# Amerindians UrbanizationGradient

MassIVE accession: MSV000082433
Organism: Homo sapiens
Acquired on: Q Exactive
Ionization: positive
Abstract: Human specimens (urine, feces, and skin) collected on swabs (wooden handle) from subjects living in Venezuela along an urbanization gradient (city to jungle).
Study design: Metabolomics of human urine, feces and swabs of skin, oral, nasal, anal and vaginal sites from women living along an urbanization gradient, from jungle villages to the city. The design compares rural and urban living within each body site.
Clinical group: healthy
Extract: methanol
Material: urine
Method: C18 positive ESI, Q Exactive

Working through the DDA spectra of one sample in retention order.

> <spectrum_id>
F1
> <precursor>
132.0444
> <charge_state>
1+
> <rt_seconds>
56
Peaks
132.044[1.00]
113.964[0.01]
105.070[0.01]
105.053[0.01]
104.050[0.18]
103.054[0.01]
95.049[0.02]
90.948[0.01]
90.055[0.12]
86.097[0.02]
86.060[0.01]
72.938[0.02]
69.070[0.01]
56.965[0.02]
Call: The ion is C8H6NO+. This ion alone may not settle the call.
Assigned peaks: 104.050 C7H6N+ loss of CO; 132.044 precursor

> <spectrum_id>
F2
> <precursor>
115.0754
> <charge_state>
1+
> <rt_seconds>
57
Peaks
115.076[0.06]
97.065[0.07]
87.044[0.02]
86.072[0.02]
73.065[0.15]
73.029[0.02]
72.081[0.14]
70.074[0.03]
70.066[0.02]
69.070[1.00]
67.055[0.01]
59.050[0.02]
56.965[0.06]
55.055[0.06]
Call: Likely formula C6H10O2 ([M+H]+, ion C6H11O2+). Likely class: Lactones.
Assigned peaks: 55.055 C4H7+ loss of C2H4O2; 69.070 C5H9+ loss of CH2O2; 73.065 C4H9O+ loss of C2H2O; 97.065 C6H9O+ loss of H2O; 115.076 precursor

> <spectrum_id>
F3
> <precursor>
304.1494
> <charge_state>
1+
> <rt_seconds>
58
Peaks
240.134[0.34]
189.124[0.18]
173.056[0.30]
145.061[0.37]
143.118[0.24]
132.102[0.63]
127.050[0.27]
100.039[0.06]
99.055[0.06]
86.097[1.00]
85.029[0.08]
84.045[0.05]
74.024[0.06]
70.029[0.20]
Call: Likely formula C12H21N3O6 ([M+H]+, ion C12H22N3O6+). Likely class: Polypeptides.
Assigned peaks: 70.029 C3H4NO+; 74.024 C2H4NO2+; 84.045 C4H6NO+; 85.029 C4H5O2+; 86.097 C5H12N+; 99.055 C4H7N2O+; 100.039 C4H6NO2+; 127.050 C5H7N2O2+; 132.102 C6H14NO2+; 143.118 C7H15N2O+; 145.061 C5H9N2O3+; 173.056 C6H9N2O4+; 189.124 C8H17N2O3+; 240.134 C11H18N3O3+ loss of CH2O2 + H2O
Ranked candidates for C12H21N3O6 [M+H]+: Asp-Gly-Leu, CC(C)CC(NC(=O)CNC(=O)C(N)CC(=O)O)C(=O)O (0.16); Asp-Gly-Ile, CCC(C)C(NC(=O)CNC(=O)C(N)CC(=O)O)C(=O)O (0.09); not listed (0.75)
